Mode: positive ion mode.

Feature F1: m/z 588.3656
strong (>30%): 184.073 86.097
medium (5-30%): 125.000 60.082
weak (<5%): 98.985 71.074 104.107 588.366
[M+H]+ of PC 22:3, C30H54NO8P. Energy setting: 27.5.
Peak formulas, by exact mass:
588.366 precursor
184.073 C5H15NO4P+
125.000 C2H6O4P+
86.097 C5H12N+
60.082 C3H10N+

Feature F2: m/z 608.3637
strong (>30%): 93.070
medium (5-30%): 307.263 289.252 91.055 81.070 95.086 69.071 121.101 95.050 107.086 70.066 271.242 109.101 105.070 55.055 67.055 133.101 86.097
Ion C29H54NO12+, likely [M+NH4]+ of C29H50O12; structure open. Energy setting: 27.5.
Peak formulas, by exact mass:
307.263 C20H35O2+
289.252 C20H33O+
271.242 C20H31+
133.101 C10H13+
121.101 C9H13+
109.101 C8H13+
107.086 C8H11+
105.070 C8H9+
95.086 C7H11+
95.050 C6H7O+
93.070 C7H9+
91.055 C7H7+
81.070 C6H9+
69.071 C5H9+
67.055 C5H7+
55.055 C4H7+

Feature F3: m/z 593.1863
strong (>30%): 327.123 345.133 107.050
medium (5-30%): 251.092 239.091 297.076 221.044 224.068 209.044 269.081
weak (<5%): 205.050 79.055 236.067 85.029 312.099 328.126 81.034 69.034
Composition C28H33O14+; not identified further. Energy setting: 27.5.
Peak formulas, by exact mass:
345.133 C19H21O6+
327.123 C19H19O5+
297.076 C17H13O5+
269.081 C16H13O4+
251.092 C13H15O5+
239.091 C12H15O5+
221.044 C11H9O5+
209.044 C10H9O5+
205.050 C11H9O4+
107.050 C7H7O+

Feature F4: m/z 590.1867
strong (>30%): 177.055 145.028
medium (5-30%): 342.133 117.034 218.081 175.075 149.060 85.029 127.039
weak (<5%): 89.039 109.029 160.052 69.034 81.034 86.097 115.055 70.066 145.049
Ion C28H32NO13+, likely [M+H]+ of C28H31NO13; structure open. Energy setting: 27.5.
Peak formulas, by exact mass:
342.133 C19H20NO5+
218.081 C12H12NO3+
177.055 C10H9O3+
175.075 C11H11O2+
149.060 C9H9O2+
145.028 C9H5O2+
127.039 C6H7O3+
117.034 C8H5O+
89.039 C7H5+
85.029 C4H5O2+

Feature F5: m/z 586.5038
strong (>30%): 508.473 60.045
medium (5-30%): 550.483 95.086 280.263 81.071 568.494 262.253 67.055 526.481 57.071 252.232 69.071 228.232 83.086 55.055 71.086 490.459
Ion C34H68NO6+, likely [M+H]+ of C34H67NO6; structure open. Energy setting: 27.5.
Peak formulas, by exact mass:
568.494 C34H66NO5+
550.483 C34H64NO4+
508.473 C32H62NO3+
280.263 C18H34NO+
262.253 C18H32N+
252.232 C16H30NO+
228.232 C14H30NO+
95.086 C7H11+
83.086 C6H11+
81.071 C6H9+
71.086 C5H11+
69.071 C5H9+
67.055 C5H7+
60.045 C2H6NO+
57.071 C4H9+
55.055 C4H7+

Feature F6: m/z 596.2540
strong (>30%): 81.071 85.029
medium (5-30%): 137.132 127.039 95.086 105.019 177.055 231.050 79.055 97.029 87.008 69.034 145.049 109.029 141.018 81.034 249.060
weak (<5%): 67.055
Ion C25H42NO15+, likely [M+NH4]+ of C25H38O15; structure open. Energy setting: 27.5.
Peak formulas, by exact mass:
249.060 C9H13O8+
231.050 C9H11O7+
177.055 C10H9O3+
145.049 C6H9O4+
141.018 C6H5O4+
137.132 C10H17+
127.039 C6H7O3+
109.029 C6H5O2+
105.019 C3H5O4+
97.029 C5H5O2+
95.086 C7H11+
87.008 C3H3O3+
85.029 C4H5O2+
81.071 C6H9+
81.034 C5H5O+
79.055 C6H7+
69.034 C4H5O+
67.055 C5H7+

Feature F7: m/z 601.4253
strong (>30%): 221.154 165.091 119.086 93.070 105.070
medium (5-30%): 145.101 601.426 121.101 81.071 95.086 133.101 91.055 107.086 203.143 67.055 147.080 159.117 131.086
Composition C40H57O4+; not identified further. Class: Prenol lipids. Energy setting: 27.5.
Peak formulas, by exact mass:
601.426 precursor
221.154 C14H21O2+
203.143 C14H19O+
165.091 C10H13O2+
159.117 C12H15+
147.080 C10H11O+
145.101 C11H13+
133.101 C10H13+
131.086 C10H11+
121.101 C9H13+
119.086 C9H11+
107.086 C8H11+
105.070 C8H9+
95.086 C7H11+
93.070 C7H9+
91.055 C7H7+
81.071 C6H9+
67.055 C5H7+

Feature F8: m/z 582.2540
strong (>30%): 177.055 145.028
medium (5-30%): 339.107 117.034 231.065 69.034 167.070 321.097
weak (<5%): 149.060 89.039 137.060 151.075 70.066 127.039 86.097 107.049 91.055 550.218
Ion C28H40NO12+, likely [M+NH4]+ of C28H36O12; structure open. Energy setting: 27.5.
Peak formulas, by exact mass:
339.107 C16H19O8+
321.097 C16H17O7+
231.065 C13H11O4+
177.055 C10H9O3+
167.070 C9H11O3+
149.060 C9H9O2+
145.028 C9H5O2+
117.034 C8H5O+
69.034 C4H5O+
Candidates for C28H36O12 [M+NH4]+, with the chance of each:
COc1cc(C=CC(=O)OCC2OC(OCCC=CCC3C(=O)CCC3CC(=O)O)C(O)C(O)C2O)ccc1O: 0.15
other: 0.85

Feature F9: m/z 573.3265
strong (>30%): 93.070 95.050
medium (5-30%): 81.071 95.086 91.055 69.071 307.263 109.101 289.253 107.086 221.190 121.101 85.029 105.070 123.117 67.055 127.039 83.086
Composition C29H49O11+; not identified further. Energy setting: 27.5.
Peak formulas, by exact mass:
307.263 C20H35O2+
289.253 C20H33O+
221.190 C15H25O+
127.039 C6H7O3+
123.117 C9H15+
121.101 C9H13+
109.101 C8H13+
107.086 C8H11+
105.070 C8H9+
95.086 C7H11+
95.050 C6H7O+
93.070 C7H9+
91.055 C7H7+
85.029 C4H5O2+
83.086 C6H11+
81.071 C6H9+
69.071 C5H9+
67.055 C5H7+

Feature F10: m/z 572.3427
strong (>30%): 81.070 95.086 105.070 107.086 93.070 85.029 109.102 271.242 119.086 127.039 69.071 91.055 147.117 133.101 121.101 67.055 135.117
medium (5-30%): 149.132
Ion C29H50NO10+, likely [M+NH4]+ of C29H46O10; structure open. Energy setting: 27.5.
Peak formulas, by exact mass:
271.242 C20H31+
149.132 C11H17+
147.117 C11H15+
135.117 C10H15+
133.101 C10H13+
127.039 C6H7O3+
121.101 C9H13+
119.086 C9H11+
109.102 C8H13+
107.086 C8H11+
105.070 C8H9+
95.086 C7H11+
93.070 C7H9+
91.055 C7H7+
85.029 C4H5O2+
81.070 C6H9+
69.071 C5H9+
67.055 C5H7+

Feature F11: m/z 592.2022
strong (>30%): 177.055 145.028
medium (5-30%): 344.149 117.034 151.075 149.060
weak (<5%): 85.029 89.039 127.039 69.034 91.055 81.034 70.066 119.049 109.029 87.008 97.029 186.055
Ion C28H34NO13+, likely [M+H]+ of C28H33NO13; structure open. Energy setting: 27.5.
Peak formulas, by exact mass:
344.149 C19H22NO5+
177.055 C10H9O3+
151.075 C9H11O2+
149.060 C9H9O2+
145.028 C9H5O2+
117.034 C8H5O+
89.039 C7H5+
85.029 C4H5O2+

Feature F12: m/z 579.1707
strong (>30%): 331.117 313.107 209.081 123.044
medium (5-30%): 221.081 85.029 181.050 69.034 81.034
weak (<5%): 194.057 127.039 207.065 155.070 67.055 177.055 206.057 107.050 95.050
Ion C27H31O14+, likely [M+H]+ of C27H30O14; structure open. Energy setting: 27.5.
Peak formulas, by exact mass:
331.117 C18H19O6+
313.107 C18H17O5+
221.081 C12H13O4+
209.081 C11H13O4+
207.065 C11H11O4+
181.050 C9H9O4+
127.039 C6H7O3+
123.044 C7H7O2+
85.029 C4H5O2+
81.034 C5H5O+
69.034 C4H5O+

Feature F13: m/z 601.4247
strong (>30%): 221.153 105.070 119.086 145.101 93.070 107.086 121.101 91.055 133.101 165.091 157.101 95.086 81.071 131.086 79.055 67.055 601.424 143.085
Composition C40H57O4+; not identified further. Class: Prenol lipids. Energy setting: 27.5.
Peak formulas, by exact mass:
601.424 precursor
221.153 C14H21O2+
165.091 C10H13O2+
157.101 C12H13+
145.101 C11H13+
143.085 C11H11+
133.101 C10H13+
131.086 C10H11+
121.101 C9H13+
119.086 C9H11+
107.086 C8H11+
105.070 C8H9+
95.086 C7H11+
93.070 C7H9+
91.055 C7H7+
81.071 C6H9+
79.055 C6H7+
67.055 C5H7+

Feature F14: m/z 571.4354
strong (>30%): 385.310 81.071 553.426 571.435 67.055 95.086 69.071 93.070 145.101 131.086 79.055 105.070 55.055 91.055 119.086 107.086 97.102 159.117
Composition C36H59O5+; not identified further. Energy setting: 27.5.
Peak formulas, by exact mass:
571.435 precursor
553.426 C36H57O4+
385.310 C26H41O2+
159.117 C12H15+
145.101 C11H13+
131.086 C10H11+
119.086 C9H11+
107.086 C8H11+
105.070 C8H9+
97.102 C7H13+
95.086 C7H11+
93.070 C7H9+
91.055 C7H7+
81.071 C6H9+
79.055 C6H7+
69.071 C5H9+
67.055 C5H7+
55.055 C4H7+

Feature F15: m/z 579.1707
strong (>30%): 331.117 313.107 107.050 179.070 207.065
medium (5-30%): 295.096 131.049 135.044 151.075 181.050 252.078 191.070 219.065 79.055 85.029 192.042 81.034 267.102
Ion C27H31O14+, likely [M+H]+ of C27H30O14; structure open. Energy setting: 27.5.
Peak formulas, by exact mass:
331.117 C18H19O6+
313.107 C18H17O5+
295.096 C18H15O4+
267.102 C17H15O3+
219.065 C12H11O4+
207.065 C11H11O4+
191.070 C11H11O3+
181.050 C9H9O4+
179.070 C10H11O3+
151.075 C9H11O2+
135.044 C8H7O2+
131.049 C9H7O+
107.050 C7H7O+
85.029 C4H5O2+
81.034 C5H5O+
79.055 C6H7+

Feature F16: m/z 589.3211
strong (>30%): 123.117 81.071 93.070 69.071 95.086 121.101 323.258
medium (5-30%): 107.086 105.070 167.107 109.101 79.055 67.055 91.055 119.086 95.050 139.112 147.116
Ion C29H49O12+, likely [M+H]+ of C29H48O12; structure open. Energy setting: 27.5.
Peak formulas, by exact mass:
323.258 C20H35O3+
167.107 C10H15O2+
147.116 C11H15+
139.112 C9H15O+
123.117 C9H15+
121.101 C9H13+
119.086 C9H11+
109.101 C8H13+
107.086 C8H11+
105.070 C8H9+
95.086 C7H11+
95.050 C6H7O+
93.070 C7H9+
91.055 C7H7+
81.071 C6H9+
79.055 C6H7+
69.071 C5H9+
67.055 C5H7+

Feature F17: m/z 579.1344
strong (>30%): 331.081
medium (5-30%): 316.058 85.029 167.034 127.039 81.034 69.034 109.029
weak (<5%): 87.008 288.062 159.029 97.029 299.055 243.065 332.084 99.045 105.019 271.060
Ion C26H27O15+, likely [M+H]+ of C26H26O15; structure open. Energy setting: 27.5.
Peak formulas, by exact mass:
331.081 C17H15O7+
316.058 C16H12O7+•
167.034 C8H7O4+
127.039 C6H7O3+
109.029 C6H5O2+
87.008 C3H3O3+
85.029 C4H5O2+
81.034 C5H5O+
69.034 C4H5O+
Candidates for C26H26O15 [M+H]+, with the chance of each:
COc1cc(O)c2c(=O)c(OC3OC(COC(=O)CC(=O)O)C(O)C(O)C3O)c(-c3ccc(O)c(OC)c3)oc2c1 (in silico): 0.12
other: 0.88

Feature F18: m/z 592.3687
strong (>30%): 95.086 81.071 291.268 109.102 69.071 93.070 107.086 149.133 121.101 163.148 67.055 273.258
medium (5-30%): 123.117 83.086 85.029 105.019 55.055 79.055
Ion C29H54NO11+, likely [M+NH4]+ of C29H50O11; structure open. Class: Prenol lipids. Energy setting: 27.5.
Peak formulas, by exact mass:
291.268 C20H35O+
273.258 C20H33+
163.148 C12H19+
149.133 C11H17+
123.117 C9H15+
121.101 C9H13+
109.102 C8H13+
107.086 C8H11+
105.019 C3H5O4+
95.086 C7H11+
93.070 C7H9+
85.029 C4H5O2+
83.086 C6H11+
81.071 C6H9+
79.055 C6H7+
69.071 C5H9+
67.055 C5H7+
55.055 C4H7+

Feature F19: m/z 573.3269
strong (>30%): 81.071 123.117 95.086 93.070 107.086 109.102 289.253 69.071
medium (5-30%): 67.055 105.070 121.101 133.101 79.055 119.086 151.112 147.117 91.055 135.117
Composition C29H49O11+; not identified further. Energy setting: 27.5.
Peak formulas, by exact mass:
289.253 C20H33O+
151.112 C10H15O+
147.117 C11H15+
135.117 C10H15+
133.101 C10H13+
123.117 C9H15+
121.101 C9H13+
119.086 C9H11+
109.102 C8H13+
107.086 C8H11+
105.070 C8H9+
95.086 C7H11+
93.070 C7H9+
91.055 C7H7+
81.071 C6H9+
79.055 C6H7+
69.071 C5H9+
67.055 C5H7+

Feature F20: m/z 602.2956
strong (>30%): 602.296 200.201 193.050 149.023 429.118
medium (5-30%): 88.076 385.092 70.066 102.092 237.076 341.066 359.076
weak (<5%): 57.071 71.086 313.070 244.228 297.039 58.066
Formula only (level 4): ion C32H44NO10+; adduct uncertain. Energy setting: 27.5.
Peak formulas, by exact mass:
602.296 precursor
429.118 C22H21O9+
385.092 C20H17O8+
359.076 C18H15O8+
341.066 C18H13O7+
297.039 C16H9O6+
244.228 C14H30NO2+
237.076 C12H13O5+
200.201 C12H26NO+
193.050 C10H9O4+
149.023 C8H5O3+
102.092 C5H12NO+
88.076 C4H10NO+
71.086 C5H11+
70.066 C4H8N+
57.071 C4H9+

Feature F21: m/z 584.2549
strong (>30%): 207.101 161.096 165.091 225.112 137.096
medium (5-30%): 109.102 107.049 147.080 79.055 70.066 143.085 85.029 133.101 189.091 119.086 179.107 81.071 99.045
Composition C24H42NO15+; not identified further. Energy setting: 27.5.
Peak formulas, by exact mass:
225.112 C12H17O4+
207.101 C12H15O3+
189.091 C12H13O2+
179.107 C11H15O2+
165.091 C10H13O2+
161.096 C11H13O+
147.080 C10H11O+
143.085 C11H11+
137.096 C9H13O+
133.101 C10H13+
119.086 C9H11+
109.102 C8H13+
107.049 C7H7O+
99.045 C5H7O2+
85.029 C4H5O2+
81.071 C6H9+
79.055 C6H7+

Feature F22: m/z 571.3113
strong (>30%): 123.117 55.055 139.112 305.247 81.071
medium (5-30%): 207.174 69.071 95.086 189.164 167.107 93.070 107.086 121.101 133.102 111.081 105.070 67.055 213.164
Composition C29H47O11+; not identified further. Energy setting: 27.5.
Peak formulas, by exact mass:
305.247 C20H33O2+
213.164 C16H21+
207.174 C14H23O+
189.164 C14H21+
167.107 C10H15O2+
139.112 C9H15O+
133.102 C10H13+
123.117 C9H15+
121.101 C9H13+
111.081 C7H11O+
107.086 C8H11+
105.070 C8H9+
95.086 C7H11+
93.070 C7H9+
81.071 C6H9+
69.071 C5H9+
67.055 C5H7+
55.055 C4H7+

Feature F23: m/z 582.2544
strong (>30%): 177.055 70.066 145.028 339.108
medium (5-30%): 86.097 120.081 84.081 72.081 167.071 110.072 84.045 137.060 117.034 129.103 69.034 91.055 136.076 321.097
Composition C28H40NO12+; not identified further. Energy setting: 27.5.
Peak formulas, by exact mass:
339.108 C16H19O8+
321.097 C16H17O7+
177.055 C10H9O3+
167.071 C9H11O3+
145.028 C9H5O2+
137.060 C8H9O2+
117.034 C8H5O+
91.055 C7H7+
69.034 C4H5O+

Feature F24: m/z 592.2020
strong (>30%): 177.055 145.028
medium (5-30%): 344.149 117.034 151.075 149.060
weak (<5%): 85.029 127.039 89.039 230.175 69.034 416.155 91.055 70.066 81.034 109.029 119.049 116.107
Ion C28H34NO13+, likely [M+H]+ of C28H33NO13; structure open. Energy setting: 27.5.
Peak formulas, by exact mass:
344.149 C19H22NO5+
177.055 C10H9O3+
151.075 C9H11O2+
149.060 C9H9O2+
145.028 C9H5O2+
127.039 C6H7O3+
117.034 C8H5O+
89.039 C7H5+
85.029 C4H5O2+

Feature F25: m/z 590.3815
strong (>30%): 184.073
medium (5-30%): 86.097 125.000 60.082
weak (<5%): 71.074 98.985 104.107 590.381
[M+H]+ of PC 22:2, C30H56NO8P. Energy setting: 27.5.
Peak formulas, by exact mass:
590.381 precursor
184.073 C5H15NO4P+
125.000 C2H6O4P+
86.097 C5H12N+
60.082 C3H10N+

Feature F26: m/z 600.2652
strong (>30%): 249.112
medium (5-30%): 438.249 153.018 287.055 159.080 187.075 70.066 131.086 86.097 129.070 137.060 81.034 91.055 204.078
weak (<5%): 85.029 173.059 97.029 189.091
Composition C28H42NO13+; not identified further. Energy setting: 27.5.
Peak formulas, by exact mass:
438.249 C23H36NO7+
287.055 C15H11O6+
249.112 C14H17O4+
189.091 C12H13O2+
187.075 C12H11O2+
173.059 C11H9O2+
159.080 C11H11O+
153.018 C7H5O4+
137.060 C8H9O2+
131.086 C10H11+
129.070 C10H9+
97.029 C5H5O2+
91.055 C7H7+
85.029 C4H5O2+
81.034 C5H5O+

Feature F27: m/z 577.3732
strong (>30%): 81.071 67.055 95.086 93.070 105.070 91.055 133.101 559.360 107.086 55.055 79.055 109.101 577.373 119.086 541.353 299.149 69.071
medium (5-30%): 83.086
Composition C33H53O8+; not identified further. Energy setting: 27.5.
Peak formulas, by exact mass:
577.373 precursor
541.353 C33H49O6+
299.149 C15H23O6+
133.101 C10H13+
119.086 C9H11+
109.101 C8H13+
107.086 C8H11+
105.070 C8H9+
95.086 C7H11+
93.070 C7H9+
91.055 C7H7+
83.086 C6H11+
81.071 C6H9+
79.055 C6H7+
69.071 C5H9+
67.055 C5H7+
55.055 C4H7+

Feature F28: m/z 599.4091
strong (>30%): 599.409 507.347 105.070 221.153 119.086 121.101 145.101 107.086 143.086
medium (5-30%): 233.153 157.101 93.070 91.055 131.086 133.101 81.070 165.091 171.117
Composition C40H55O4+; not identified further. Energy setting: 27.5.
Peak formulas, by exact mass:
599.409 precursor
507.347 C33H47O4+
233.153 C15H21O2+
221.153 C14H21O2+
171.117 C13H15+
165.091 C10H13O2+
157.101 C12H13+
145.101 C11H13+
143.086 C11H11+
133.101 C10H13+
131.086 C10H11+
121.101 C9H13+
119.086 C9H11+
107.086 C8H11+
105.070 C8H9+
93.070 C7H9+
91.055 C7H7+
81.070 C6H9+

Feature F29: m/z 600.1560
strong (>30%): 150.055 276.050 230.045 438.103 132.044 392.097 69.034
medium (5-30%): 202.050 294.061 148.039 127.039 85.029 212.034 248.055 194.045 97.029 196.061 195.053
Tentative composition C25H30NO16+. Energy setting: 27.5.
Peak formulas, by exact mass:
438.103 C19H20NO11+
392.097 C18H18NO9+
294.061 C13H12NO7+
276.050 C13H10NO6+
248.055 C12H10NO5+
230.045 C12H8NO4+
202.050 C11H8NO3+
196.061 C9H10NO4+
194.045 C9H8NO4+
150.055 C8H8NO2+
148.039 C8H6NO2+
132.044 C8H6NO+
127.039 C6H7O3+
97.029 C5H5O2+
85.029 C4H5O2+
69.034 C4H5O+

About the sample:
Source given for the study: Portulaca oleracea
Acquired on: Q Exactive
Data set: Reference metabolome of Portulaca oleracea, several tissues, redundant spectra removed
